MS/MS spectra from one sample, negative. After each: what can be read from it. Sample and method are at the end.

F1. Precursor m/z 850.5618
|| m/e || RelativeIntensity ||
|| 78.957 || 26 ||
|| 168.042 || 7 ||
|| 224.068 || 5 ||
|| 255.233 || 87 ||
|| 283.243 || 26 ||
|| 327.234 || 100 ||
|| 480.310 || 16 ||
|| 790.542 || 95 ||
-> Fragments are those of a phosphatidylcholine. Mass fits PC 16:0_22:6, C46H80NO8P, as [M+HCOO]-. Chain lengths come from the fragments; sn-positions and double-bond positions are open. tR 382 s. CE 40.
Peaks: 168.042: C4H11NO4P-; 224.068: C7H15NO5P-; 255.233: C16H31O2-; 283.243: C21H31-; 327.234: C22H31O2-

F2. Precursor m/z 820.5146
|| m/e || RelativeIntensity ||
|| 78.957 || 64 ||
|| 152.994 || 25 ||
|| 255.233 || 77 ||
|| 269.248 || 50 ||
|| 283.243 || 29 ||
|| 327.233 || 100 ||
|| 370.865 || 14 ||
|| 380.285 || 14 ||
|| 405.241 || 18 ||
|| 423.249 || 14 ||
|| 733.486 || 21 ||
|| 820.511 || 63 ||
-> Lipid PS 39:6 (C45H76NO10P, [M-H]-); chains and positions are not fixed. Confidence 0.97. tR 355 s. CE 40.
Peaks: 255.233: C16H31O2-; 269.248: C17H33O2-; 283.243: C21H31-; 327.233: C22H31O2-; 405.241: C20H38O6P-; 820.511: C45H75NO10P- (precursor)

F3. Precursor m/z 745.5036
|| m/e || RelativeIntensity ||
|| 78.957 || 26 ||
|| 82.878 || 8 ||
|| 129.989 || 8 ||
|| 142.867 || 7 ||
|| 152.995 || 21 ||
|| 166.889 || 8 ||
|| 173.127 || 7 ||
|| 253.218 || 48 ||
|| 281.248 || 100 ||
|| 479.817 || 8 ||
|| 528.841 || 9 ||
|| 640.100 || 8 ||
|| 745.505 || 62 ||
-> Lipid: PG 16:1_18:1 (C40H75O10P, [M-H]-). tR 347 s. CE 40.
Peaks: 253.218: C16H29O2-; 281.248: C18H33O2-; 745.505: C40H74O10P- (precursor)

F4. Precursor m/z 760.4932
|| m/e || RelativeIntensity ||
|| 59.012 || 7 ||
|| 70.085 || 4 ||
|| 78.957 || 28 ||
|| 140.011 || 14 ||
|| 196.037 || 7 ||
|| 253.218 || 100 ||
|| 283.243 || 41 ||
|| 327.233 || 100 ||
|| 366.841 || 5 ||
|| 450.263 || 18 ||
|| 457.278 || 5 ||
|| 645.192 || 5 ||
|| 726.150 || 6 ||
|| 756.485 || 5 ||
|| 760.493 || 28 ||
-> Level 3: PE 16:1_22:6 | C43H72NO8P | [M-H]-. Double-bond positions are not determined. tR 338 s. CE 40.
Peaks: 140.011: C2H7NO4P-; 196.037: C5H11NO5P-; 253.218: C16H29O2-; 283.243: C21H31-; 327.233: C22H31O2-; 450.263: C21H41NO7P-; 760.493: C43H71NO8P- (precursor)

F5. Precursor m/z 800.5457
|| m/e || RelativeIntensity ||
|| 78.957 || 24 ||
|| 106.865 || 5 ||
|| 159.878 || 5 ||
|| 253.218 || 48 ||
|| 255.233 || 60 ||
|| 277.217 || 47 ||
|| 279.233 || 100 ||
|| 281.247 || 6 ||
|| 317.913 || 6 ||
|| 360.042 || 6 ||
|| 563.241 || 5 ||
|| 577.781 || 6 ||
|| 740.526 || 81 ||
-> [M+HCOO]- of PC 34:3, C42H78NO8P (rule-based lipid annotation). Only the total of carbons and double bonds is known. tR 368 s. CE 40.
Peaks: 255.233: C16H31O2-; 277.217: C18H29O2-; 279.233: C18H31O2-; 281.247: C18H33O2-

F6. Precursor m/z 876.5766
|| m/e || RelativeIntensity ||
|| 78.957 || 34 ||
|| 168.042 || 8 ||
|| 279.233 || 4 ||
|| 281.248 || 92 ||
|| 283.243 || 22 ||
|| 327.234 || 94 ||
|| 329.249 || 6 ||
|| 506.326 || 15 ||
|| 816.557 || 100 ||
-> [M+HCOO]- of PC 18:1_22:6, C48H82NO8P (rule-based lipid annotation). tR 393 s. CE 40.
Peaks: 168.042: C4H11NO4P-; 279.233: C18H31O2-; 281.248: C18H33O2-; 283.243: C21H31-; 327.234: C22H31O2-; 329.249: C22H33O2-

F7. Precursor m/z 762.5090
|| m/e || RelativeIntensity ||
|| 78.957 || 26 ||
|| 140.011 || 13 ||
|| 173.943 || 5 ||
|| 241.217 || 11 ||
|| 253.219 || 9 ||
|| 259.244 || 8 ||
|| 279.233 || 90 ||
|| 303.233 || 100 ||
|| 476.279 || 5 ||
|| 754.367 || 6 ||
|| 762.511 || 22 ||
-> PE 18:2_20:4, C43H74NO8P, [M-H]-; phosphatidylethanolamine by its class-specific fragments. Double-bond positions are not determined. tR 366 s. CE 40.
Peaks: 140.011: C6H4O4-•; 241.217: C15H29O2-; 279.233: C18H31O2-; 303.233: C20H31O2-; 762.511: C43H73NO8P- (precursor)

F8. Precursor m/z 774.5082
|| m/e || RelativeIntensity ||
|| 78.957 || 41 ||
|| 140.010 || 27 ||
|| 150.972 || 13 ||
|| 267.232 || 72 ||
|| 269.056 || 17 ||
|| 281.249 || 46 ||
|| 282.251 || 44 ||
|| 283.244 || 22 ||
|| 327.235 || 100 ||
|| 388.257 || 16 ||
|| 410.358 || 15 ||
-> phosphatidylethanolamine; PE 17:1_22:6; C44H74NO8P; [M-H]-. tR 389 s. CE 40.
Peaks: 140.010: C6H4O4-•; 267.232: C17H31O2-; 281.249: C18H33O2-

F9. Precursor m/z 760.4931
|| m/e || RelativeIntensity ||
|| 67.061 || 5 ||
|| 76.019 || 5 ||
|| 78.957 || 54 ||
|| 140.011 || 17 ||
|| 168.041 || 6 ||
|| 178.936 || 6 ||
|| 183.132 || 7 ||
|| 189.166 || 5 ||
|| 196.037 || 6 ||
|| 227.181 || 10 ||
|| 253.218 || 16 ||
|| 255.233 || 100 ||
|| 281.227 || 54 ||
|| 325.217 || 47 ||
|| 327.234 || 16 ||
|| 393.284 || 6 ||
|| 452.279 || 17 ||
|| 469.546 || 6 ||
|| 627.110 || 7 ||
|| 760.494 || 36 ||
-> C43H71NO8P-; most likely C43H72NO8P as [M-H]-. No structure assigned. Likely class: Glycerophospholipids. Confidence 0.97. tR 353 s. CE 40.
Peaks: 140.011: C6H4O4-•; 189.166: C14H21-; 196.037: C5H11NO5P-; 227.181: C17H23-; 255.233: C16H31O2-; 281.227: C21H29-; 325.217: C22H29O2-; 452.279: C28H38NO4-; 760.494: C43H71NO8P- (precursor)

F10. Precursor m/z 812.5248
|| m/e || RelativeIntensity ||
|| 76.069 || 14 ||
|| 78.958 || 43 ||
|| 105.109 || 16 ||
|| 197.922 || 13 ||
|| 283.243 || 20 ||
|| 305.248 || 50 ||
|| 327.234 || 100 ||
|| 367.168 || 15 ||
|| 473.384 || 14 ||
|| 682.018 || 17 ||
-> C47H75NO8P-; most likely C47H76NO8P as [M-H]-. No structure assigned. Likely class: Glycerophospholipids. Confidence 0.96. tR 384 s. CE 40.
Peaks: 283.243: C21H31-; 305.248: C20H33O2-; 367.168: C19H28O5P-

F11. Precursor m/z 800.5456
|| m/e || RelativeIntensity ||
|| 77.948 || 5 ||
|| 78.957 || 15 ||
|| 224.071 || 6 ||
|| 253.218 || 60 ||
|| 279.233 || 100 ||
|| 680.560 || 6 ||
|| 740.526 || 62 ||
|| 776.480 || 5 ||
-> Level 3: PC 16:1_18:2 | C42H78NO8P | [M+HCOO]-. tR 337 s. CE 40.
Peaks: 224.071: C14H10NO2-; 253.218: C16H29O2-; 279.233: C18H31O2-

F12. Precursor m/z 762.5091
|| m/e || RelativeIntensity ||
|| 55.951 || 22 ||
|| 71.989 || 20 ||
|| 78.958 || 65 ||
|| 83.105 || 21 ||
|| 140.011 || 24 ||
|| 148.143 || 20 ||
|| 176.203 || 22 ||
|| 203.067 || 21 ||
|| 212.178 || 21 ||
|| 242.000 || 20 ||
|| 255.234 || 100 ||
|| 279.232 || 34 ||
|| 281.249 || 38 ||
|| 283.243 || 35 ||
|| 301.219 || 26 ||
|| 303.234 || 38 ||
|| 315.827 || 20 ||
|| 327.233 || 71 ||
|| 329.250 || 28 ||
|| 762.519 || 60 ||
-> Lipid: PE 38:6 (C43H74NO8P, [M-H]-). Only the total of carbons and double bonds is known. tR 398 s. CE 40.
Peaks: 140.011: C6H4O4-•; 279.232: C18H31O2-; 281.249: C18H33O2-; 283.243: C21H31-; 303.234: C20H31O2-; 327.233: C22H31O2-

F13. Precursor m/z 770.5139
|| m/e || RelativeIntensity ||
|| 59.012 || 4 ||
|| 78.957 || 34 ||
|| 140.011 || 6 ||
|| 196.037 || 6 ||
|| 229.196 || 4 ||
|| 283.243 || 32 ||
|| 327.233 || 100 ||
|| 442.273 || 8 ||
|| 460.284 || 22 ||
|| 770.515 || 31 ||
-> C45H73NO7P-; most likely C45H74NO7P as [M-H]-. No structure assigned. Likely class: Glycerophospholipids. Confidence 1.00. tR 402 s. CE 40.
Peaks: 196.037: C5H11NO5P-; 229.196: C17H25-; 283.243: C21H31-; 327.233: C22H31O2-; 442.273: C23H41NO5P-; 460.284: C23H43NO6P-; 770.515: C45H73NO7P- (precursor)

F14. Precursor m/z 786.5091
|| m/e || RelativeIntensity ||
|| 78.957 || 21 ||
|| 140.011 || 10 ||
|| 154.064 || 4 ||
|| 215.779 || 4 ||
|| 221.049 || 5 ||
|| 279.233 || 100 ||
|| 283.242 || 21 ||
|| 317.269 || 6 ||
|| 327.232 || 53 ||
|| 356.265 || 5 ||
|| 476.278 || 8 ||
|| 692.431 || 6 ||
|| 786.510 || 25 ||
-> PE 18:2_22:6, C45H74NO8P, [M-H]-; phosphatidylethanolamine by its class-specific fragments. tR 336 s. CE 40.
Peaks: 140.011: C2H7NO4P-; 154.064: C4H13NO3P-; 279.233: C18H31O2-; 283.242: C21H31-; 317.269: C18H37O4-; 327.232: C22H31O2-; 476.278: C23H43NO7P-; 692.431: C38H63NO8P- (C7H10 lost); 786.510: C45H73NO8P- (precursor)

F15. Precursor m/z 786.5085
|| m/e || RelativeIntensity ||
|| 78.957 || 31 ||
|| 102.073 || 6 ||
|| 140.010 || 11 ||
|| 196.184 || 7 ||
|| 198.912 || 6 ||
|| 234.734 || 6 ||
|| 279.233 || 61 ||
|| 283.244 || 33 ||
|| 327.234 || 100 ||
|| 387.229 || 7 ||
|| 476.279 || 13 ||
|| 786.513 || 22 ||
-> Head-group and chain ions give phosphatidylethanolamine: PE 18:2_22:6, C45H74NO8P, [M-H]-. tR 384 s. CE 40.
Peaks: 140.010: C6H4O4-•; 279.233: C18H31O2-; 786.513: C45H73NO8P- (precursor)

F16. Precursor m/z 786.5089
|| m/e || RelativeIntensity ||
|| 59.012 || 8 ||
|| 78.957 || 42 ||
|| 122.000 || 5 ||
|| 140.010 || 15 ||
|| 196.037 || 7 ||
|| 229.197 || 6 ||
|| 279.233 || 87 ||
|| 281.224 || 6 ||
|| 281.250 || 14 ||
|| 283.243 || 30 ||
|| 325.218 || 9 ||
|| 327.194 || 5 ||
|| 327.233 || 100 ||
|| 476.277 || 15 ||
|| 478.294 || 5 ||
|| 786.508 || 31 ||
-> Fragments are those of a phosphatidylethanolamine. Mass fits PE 18:2_22:6, C45H74NO8P, as [M-H]-. Chain lengths come from the fragments; sn-positions and double-bond positions are open. tR 368 s. CE 40.
Peaks: 122.000: C2H5NO3P-; 140.010: C6H4O4-•; 196.037: C5H11NO5P-; 279.233: C18H31O2-; 283.243: C21H31-; 327.194: C14H32O6P-; 327.233: C22H31O2-; 476.277: C23H43NO7P-; 478.294: C23H45NO7P-; 786.508: C45H73NO8P- (precursor)

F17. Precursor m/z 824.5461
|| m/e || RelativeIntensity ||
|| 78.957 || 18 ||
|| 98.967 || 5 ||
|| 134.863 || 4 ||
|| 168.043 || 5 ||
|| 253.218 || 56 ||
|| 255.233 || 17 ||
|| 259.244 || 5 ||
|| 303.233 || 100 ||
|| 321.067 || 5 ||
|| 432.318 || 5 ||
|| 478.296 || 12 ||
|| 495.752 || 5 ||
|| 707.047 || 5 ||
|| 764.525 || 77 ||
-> phosphatidylcholine; PC 16:1_20:4; C44H78NO8P; [M+HCOO]-. Double-bond positions are not determined. tR 339 s. CE 40.
Peaks: 168.043: C4H11NO4P-; 253.218: C16H29O2-; 255.233: C16H31O2-; 303.233: C20H31O2-

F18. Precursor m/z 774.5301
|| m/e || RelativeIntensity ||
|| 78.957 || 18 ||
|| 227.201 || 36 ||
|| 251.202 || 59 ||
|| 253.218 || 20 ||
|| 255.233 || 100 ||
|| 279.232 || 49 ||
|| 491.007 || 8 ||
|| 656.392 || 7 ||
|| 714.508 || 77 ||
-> Lipid: PC 32:2 (C40H76NO8P, [M+HCOO]-). Only the total of carbons and double bonds is known. tR 341 s. CE 40.
Peaks: 227.201: C14H27O2-; 251.202: C16H27O2-; 253.218: C16H29O2-; 255.233: C16H31O2-; 279.232: C18H31O2-; 714.508: C39H73NO8P- (C2H4O2 lost)

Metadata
Species: Mus musculus
Mass spectrometer: Thermo Q Exactive Plus Orbitrap
Genotype: Fgf21 floxed control (wild type)
Method: negative ion mode, reversed phase C18
Treatment: transverse aortic constriction
Material: heart
Time: 3 days post-surgery
Sample metadata: sample source: Heart
Project: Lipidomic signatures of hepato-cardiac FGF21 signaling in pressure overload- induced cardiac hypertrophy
